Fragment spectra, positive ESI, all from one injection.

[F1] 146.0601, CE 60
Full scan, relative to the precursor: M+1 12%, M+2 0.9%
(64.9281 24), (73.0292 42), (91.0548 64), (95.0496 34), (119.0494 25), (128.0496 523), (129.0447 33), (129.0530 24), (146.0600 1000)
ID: Composition C9H8NO+; not identified further. (p = 1.00). Elutes at 3.8 min.
Assigned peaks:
91.0548: C7H7+ loss of C2HNO
119.0494: C8H7O+ loss of HCN
128.0496: C9H6N+ loss of H2O
146.0600: precursor

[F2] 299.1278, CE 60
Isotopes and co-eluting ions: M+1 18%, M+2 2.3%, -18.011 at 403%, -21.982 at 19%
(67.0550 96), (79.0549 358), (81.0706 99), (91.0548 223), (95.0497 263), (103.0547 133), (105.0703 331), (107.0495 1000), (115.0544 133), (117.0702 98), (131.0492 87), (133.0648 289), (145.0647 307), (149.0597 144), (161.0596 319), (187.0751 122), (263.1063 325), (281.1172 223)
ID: Enterolactone, O=C1OCC(Cc2cccc(O)c2)C1Cc1cccc(O)c1 or a close isomer (C18H18O4, [M+H]+). (p = 0.95). Elutes at 3.8 min.
Assigned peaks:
67.0550: C5H7+
79.0549: C6H7+
81.0706: C6H9+
91.0548: C7H7+
95.0497: C6H7O+
103.0547: C8H7+
105.0703: C8H9+
107.0495: C7H7O+
115.0544: C9H7+
117.0702: C9H9+
131.0492: C9H7O+
133.0648: C9H9O+
145.0647: C10H9O+
149.0597: C9H9O2+
161.0596: C10H9O2+
Structure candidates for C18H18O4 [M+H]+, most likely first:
Enterolactone, O=C1OCC(Cc2cccc(O)c2)C1Cc1cccc(O)c1: 0.32
4,5-bis[(3-hydroxyphenyl)methyl]oxolan-3-one, O=C1COC(Cc2cccc(O)c2)C1Cc1cccc(O)c1: 0.21
4,4-bis[(3-hydroxyphenyl)methyl]oxolan-2-one, O=C1CC(Cc2cccc(O)c2)(Cc2cccc(O)c2)CO1: 0.06
other: 0.41

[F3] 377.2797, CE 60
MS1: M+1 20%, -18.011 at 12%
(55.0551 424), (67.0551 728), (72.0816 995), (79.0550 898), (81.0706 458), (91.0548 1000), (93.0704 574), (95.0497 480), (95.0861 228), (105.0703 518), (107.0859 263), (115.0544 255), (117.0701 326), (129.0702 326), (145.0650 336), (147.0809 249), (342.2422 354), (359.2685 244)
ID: Ion formula probably C22H37N2O3+. (p = 0.65). Elutes at 3.9 min.
Assigned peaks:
55.0551: C4H7+
67.0551: C5H7+
72.0816: C4H10N+
79.0550: C6H7+
81.0706: C6H9+
91.0548: C7H7+
93.0704: C7H9+
95.0497: C6H7O+
95.0861: C7H11+
105.0703: C8H9+
107.0859: C8H11+
115.0544: C9H7+
117.0701: C9H9+
129.0702: C10H9+
145.0650: C10H9O+
147.0809: C10H11O+

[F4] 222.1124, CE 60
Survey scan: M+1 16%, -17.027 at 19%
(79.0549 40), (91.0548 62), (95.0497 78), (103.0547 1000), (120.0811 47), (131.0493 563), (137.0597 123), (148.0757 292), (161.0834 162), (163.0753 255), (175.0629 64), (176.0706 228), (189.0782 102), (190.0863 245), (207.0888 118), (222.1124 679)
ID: Composition C12H16NO3+; not identified further. (p = 0.99). Elutes at 4.0 min.
Assigned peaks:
79.0549: C6H7+
91.0548: C7H7+
95.0497: C6H7O+
103.0547: C8H7+
120.0811: C8H10N+
131.0493: C9H7O+ loss of C3H9NO2
137.0597: C8H9O2+ loss of C4H7NO
148.0757: C9H10NO+ loss of C3H6O2
161.0834: C10H11NO+•
163.0753: C10H11O2+ loss of C2H5NO
176.0706: C10H10NO2+ loss of C2H6O
189.0782: C11H11NO2+•
190.0863: C11H12NO2+ loss of CH4O
222.1124: precursor
Structure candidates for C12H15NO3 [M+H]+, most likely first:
N-[3-(4-hydroxy-3-methoxyphenyl)prop-2-enyl]acetamide, COc1cc(C=CCNC(C)=O)ccc1O: 0.28
other: 0.72

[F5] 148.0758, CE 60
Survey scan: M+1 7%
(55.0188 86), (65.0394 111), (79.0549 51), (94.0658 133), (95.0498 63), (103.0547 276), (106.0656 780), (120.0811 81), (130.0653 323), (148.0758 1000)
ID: Composition C9H10NO+; not identified further. Likely class: Quinolines and derivatives. Possibly formed in the source. (p = 1.00) May be an in-source fragment of F4. Elutes at 4.0 min.
Assigned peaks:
55.0188: C3H3O+ loss of C6H7N
65.0394: C5H5+ loss of C4H5NO
79.0549: C6H7+ loss of C3H3NO
94.0658: C6H8N+ loss of C3H2O
95.0498: C6H7O+ loss of C3H3N
103.0547: C8H7+ loss of CH3NO
106.0656: C7H8N+ loss of C2H2O
120.0811: C8H10N+ loss of CO
130.0653: C9H8N+ loss of H2O
148.0758: precursor

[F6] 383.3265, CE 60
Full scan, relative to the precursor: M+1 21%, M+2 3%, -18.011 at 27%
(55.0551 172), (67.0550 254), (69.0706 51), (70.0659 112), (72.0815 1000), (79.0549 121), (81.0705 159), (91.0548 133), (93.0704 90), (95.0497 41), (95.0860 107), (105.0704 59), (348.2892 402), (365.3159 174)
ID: C22H43N2O3+; most likely C22H42N2O3 as [M+H]+. No structure assigned. (p = 0.97). Elutes at 4.1 min.
Assigned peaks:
55.0551: C4H7+
67.0550: C5H7+
69.0706: C5H9+
70.0659: C4H8N+
72.0815: C4H10N+
79.0549: C6H7+
81.0705: C6H9+
91.0548: C7H7+
93.0704: C7H9+
95.0497: C6H7O+
95.0860: C7H11+
105.0704: C8H9+

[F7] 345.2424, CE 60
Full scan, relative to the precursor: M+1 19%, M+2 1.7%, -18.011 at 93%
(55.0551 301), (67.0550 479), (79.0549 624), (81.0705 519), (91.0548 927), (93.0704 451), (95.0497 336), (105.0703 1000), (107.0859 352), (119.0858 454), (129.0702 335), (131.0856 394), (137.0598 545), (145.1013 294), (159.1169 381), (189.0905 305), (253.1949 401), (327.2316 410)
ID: Composition C22H33O3+; not identified further. (p = 0.99). Elutes at 4.1 min.
Assigned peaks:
55.0551: C4H7+
67.0550: C5H7+
79.0549: C6H7+
81.0705: C6H9+
91.0548: C7H7+
93.0704: C7H9+
95.0497: C6H7O+
105.0703: C8H9+
107.0859: C8H11+
119.0858: C9H11+
129.0702: C10H9+
131.0856: C10H11+
137.0598: C8H9O2+
145.1013: C11H13+
159.1169: C12H15+

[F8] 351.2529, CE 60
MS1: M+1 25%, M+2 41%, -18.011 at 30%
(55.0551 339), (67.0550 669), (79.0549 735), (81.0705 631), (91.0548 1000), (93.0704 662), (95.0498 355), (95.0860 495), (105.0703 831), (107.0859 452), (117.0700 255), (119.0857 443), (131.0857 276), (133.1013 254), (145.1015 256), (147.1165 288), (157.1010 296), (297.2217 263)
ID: C21H35O4+; most likely C21H34O4 as [M+H]+. No structure assigned. (p = 0.95). Elutes at 4.2 min.
Assigned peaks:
55.0551: C4H7+
67.0550: C5H7+
79.0549: C6H7+
81.0705: C6H9+
91.0548: C7H7+
93.0704: C7H9+
95.0498: C6H7O+
95.0860: C7H11+
105.0703: C8H9+
107.0859: C8H11+
117.0700: C9H9+
119.0857: C9H11+
131.0857: C10H11+
133.1013: C10H13+
145.1015: C11H13+
147.1165: C11H15+
157.1010: C12H13+
297.2217: C21H29O+ loss of 3 H2O
Structure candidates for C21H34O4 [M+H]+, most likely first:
Tetrahydrocorticosterone, CC12CC(O)C3C(CCC4CC(O)CCC43C)C1CCC2C(=O)CO: 0.24
other: 0.76

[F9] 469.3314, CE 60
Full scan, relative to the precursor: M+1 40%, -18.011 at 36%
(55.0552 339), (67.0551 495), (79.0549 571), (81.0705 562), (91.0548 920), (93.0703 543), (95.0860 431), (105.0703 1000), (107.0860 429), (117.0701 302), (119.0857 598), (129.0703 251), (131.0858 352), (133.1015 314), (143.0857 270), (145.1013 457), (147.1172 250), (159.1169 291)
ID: Composition C30H45O4+; not identified further. (p = 0.99). Elutes at 4.2 min.
Assigned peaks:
55.0552: C4H7+
67.0551: C5H7+
79.0549: C6H7+
81.0705: C6H9+
91.0548: C7H7+
93.0703: C7H9+
95.0860: C7H11+
105.0703: C8H9+
107.0860: C8H11+
117.0701: C9H9+
119.0857: C9H11+
129.0703: C10H9+
131.0858: C10H11+
133.1015: C10H13+
143.0857: C11H11+
145.1013: C11H13+
147.1172: C11H15+
159.1169: C12H15+

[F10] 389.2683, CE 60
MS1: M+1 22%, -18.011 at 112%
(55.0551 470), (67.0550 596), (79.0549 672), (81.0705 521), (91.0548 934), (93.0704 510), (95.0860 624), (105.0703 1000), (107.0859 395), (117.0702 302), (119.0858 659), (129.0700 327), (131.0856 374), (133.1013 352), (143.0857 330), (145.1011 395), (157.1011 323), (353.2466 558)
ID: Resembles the [M+H-H2O]+ spectrum of Gitoxigenin (CC12CCC(O)CC1CCC1C2CCC2(C)C(C3=CC(=O)OC3)C(O)CC12O, m/z 373.2373); the precursor differs by +CH4. Ion formula C24H37O4+. The scaffold is a hypothesis. Elutes at 4.2 min.
Assigned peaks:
67.0550: C5H7+
79.0549: C6H7+
81.0705: C6H9+
91.0548: C7H7+
93.0704: C7H9+
95.0860: C7H11+
105.0703: C8H9+
107.0859: C8H11+
117.0702: C9H9+
119.0858: C9H11+
129.0700: C10H9+
131.0856: C10H11+
133.1013: C10H13+
143.0857: C11H11+
145.1011: C11H13+
157.1011: C12H13+

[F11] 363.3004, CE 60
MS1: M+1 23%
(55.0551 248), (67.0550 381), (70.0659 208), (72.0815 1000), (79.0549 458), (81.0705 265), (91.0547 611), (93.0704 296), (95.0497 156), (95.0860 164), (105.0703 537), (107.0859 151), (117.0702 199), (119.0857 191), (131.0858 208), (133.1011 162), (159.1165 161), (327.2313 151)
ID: Ion formula probably C22H39N2O2+. (p = 0.53). Elutes at 4.3 min.
Assigned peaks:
55.0551: C4H7+
67.0550: C5H7+
70.0659: C4H8N+
72.0815: C4H10N+
79.0549: C6H7+
81.0705: C6H9+
91.0547: C7H7+
93.0704: C7H9+
95.0497: C6H7O+
95.0860: C7H11+
105.0703: C8H9+
107.0859: C8H11+
117.0702: C9H9+
119.0857: C9H11+
131.0858: C10H11+
133.1011: C10H13+
159.1165: C12H15+

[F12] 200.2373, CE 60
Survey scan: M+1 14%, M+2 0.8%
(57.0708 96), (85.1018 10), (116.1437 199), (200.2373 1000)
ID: Composition C13H30N+; not identified further. Likely class: Organonitrogen compounds. (p = 0.99). Elutes at 4.3 min.
Assigned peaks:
57.0708: C4H9+
85.1018: C6H13+
116.1437: C7H18N+ loss of C6H12
200.2373: precursor

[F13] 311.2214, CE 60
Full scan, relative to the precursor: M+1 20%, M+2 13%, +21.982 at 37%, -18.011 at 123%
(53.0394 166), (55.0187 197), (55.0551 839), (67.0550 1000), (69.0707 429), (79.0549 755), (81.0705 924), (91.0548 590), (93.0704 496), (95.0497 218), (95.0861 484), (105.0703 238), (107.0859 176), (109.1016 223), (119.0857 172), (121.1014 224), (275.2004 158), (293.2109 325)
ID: Composition C18H31O4+; not identified further. (p = 1.00). Elutes at 4.3 min.
Assigned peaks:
53.0394: C4H5+
55.0187: C3H3O+
55.0551: C4H7+
67.0550: C5H7+
69.0707: C5H9+
79.0549: C6H7+
81.0705: C6H9+
91.0548: C7H7+
93.0704: C7H9+
95.0497: C6H7O+
95.0861: C7H11+
105.0703: C8H9+
107.0859: C8H11+
109.1016: C8H13+
119.0857: C9H11+
121.1014: C9H13+
Structure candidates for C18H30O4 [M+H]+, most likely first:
Sterebin A, CC(=O)C=CC1C(C)(O)C(O)C(O)C2C(C)(C)CCCC21C: 0.24
other: 0.76

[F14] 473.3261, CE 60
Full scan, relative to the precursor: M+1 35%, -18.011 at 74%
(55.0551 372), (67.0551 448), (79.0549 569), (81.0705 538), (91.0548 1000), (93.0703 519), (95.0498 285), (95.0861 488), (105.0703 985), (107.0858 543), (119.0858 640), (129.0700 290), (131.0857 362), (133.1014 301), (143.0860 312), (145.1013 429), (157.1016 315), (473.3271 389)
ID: Composition C29H45O5+; not identified further. (p = 0.99). Elutes at 4.4 min.
Assigned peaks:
55.0551: C4H7+
67.0551: C5H7+
79.0549: C6H7+
81.0705: C6H9+
91.0548: C7H7+
93.0703: C7H9+
95.0498: C6H7O+
95.0861: C7H11+
105.0703: C8H9+
107.0858: C8H11+
119.0858: C9H11+
129.0700: C10H9+
131.0857: C10H11+
133.1014: C10H13+
143.0860: C11H11+
145.1013: C11H13+
157.1016: C12H13+
473.3271: precursor

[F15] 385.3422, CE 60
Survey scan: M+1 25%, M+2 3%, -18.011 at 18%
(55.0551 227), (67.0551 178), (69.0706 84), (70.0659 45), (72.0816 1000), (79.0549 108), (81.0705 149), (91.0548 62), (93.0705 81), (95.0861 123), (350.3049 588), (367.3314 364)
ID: C22H45N2O3+; most likely C22H44N2O3 as [M+H]+. No structure assigned. Likely class: Fatty Acyls. (p = 0.99). Elutes at 4.4 min.
Assigned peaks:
55.0551: C4H7+
67.0551: C5H7+
69.0706: C5H9+
70.0659: C4H8N+
72.0816: C4H10N+
79.0549: C6H7+
81.0705: C6H9+
91.0548: C7H7+
93.0705: C7H9+
95.0861: C7H11+

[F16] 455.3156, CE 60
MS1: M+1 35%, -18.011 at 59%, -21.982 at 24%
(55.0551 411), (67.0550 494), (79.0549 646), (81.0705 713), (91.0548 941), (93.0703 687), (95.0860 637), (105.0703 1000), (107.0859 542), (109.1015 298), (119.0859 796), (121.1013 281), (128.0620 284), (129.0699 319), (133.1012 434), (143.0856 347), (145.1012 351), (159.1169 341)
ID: Composition C29H43O4+; not identified further. (p = 0.99). Elutes at 4.4 min.
Assigned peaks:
55.0551: C4H7+
67.0550: C5H7+
79.0549: C6H7+
81.0705: C6H9+
91.0548: C7H7+
93.0703: C7H9+
95.0860: C7H11+
105.0703: C8H9+
107.0859: C8H11+
109.1015: C8H13+
119.0859: C9H11+
121.1013: C9H13+
128.0620: C10H8+•
129.0699: C10H9+
133.1012: C10H13+
143.0856: C11H11+
145.1012: C11H13+
159.1169: C12H15+

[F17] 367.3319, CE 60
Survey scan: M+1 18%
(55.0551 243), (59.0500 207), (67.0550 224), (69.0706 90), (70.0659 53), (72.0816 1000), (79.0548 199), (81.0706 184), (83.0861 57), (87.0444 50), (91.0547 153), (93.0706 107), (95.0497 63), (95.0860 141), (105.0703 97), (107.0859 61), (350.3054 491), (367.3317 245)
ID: C22H43N2O2+; most likely C22H42N2O2 as [M+H]+. No structure assigned. (p = 0.91). Elutes at 4.4 min.
Assigned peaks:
55.0551: C4H7+
59.0500: C3H7O+
67.0550: C5H7+
69.0706: C5H9+
70.0659: C4H8N+
72.0816: C4H10N+
79.0548: C6H7+
81.0706: C6H9+
83.0861: C6H11+
87.0444: C4H7O2+
91.0547: C7H7+
93.0706: C7H9+
95.0497: C6H7O+
95.0860: C7H11+
105.0703: C8H9+
107.0859: C8H11+
367.3317: precursor

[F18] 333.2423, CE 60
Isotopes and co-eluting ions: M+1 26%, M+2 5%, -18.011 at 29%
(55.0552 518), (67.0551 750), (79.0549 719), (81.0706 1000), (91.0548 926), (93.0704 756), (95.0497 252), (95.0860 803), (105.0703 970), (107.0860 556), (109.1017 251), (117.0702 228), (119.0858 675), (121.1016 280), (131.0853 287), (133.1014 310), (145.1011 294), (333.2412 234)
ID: Composition C21H33O3+; not identified further. (p = 1.00). Elutes at 4.4 min.
Assigned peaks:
55.0552: C4H7+
67.0551: C5H7+
79.0549: C6H7+
81.0706: C6H9+
91.0548: C7H7+
93.0704: C7H9+
95.0497: C6H7O+
95.0860: C7H11+
105.0703: C8H9+
107.0860: C8H11+
109.1017: C8H13+
117.0702: C9H9+
119.0858: C9H11+
121.1016: C9H13+
131.0853: C10H11+
133.1014: C10H13+
145.1011: C11H13+
333.2412: precursor

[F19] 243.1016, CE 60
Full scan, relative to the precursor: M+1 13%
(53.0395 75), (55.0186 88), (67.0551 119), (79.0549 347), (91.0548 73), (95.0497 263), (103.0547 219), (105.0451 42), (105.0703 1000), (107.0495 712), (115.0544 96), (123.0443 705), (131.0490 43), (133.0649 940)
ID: [M+H]+ of Equol (C15H14O3); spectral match. c1cc(O)ccc1C1COc2cc(O)ccc2C1 Stereochemistry is not determined. (Phenylpropanoids and polyketides / Isoflavonoids). Elutes at 4.5 min.
Assigned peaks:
55.0186: C3H3O+
67.0551: C5H7+
79.0549: C6H7+
95.0497: C6H7O+
103.0547: C8H7+
105.0703: C8H9+
107.0495: C7H7O+ hydroxybenzyl
115.0544: C9H7+
123.0443: C7H7O2+
133.0649: C9H9O+

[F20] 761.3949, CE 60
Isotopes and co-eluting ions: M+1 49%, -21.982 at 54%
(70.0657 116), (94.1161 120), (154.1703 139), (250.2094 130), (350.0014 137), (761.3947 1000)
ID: No confident match or formula. Elutes at 4.5 min.

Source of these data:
Sample origin: Rattus norvegicus
Mass spectrometer: Thermo Q Exactive Orbitrap
Run details: health: CCl4-induced liver fibrosis; time: 2 weeks; treatment: Rhododendron molle extract; dose: 0.315 g/kg body weight; material: feces
Project: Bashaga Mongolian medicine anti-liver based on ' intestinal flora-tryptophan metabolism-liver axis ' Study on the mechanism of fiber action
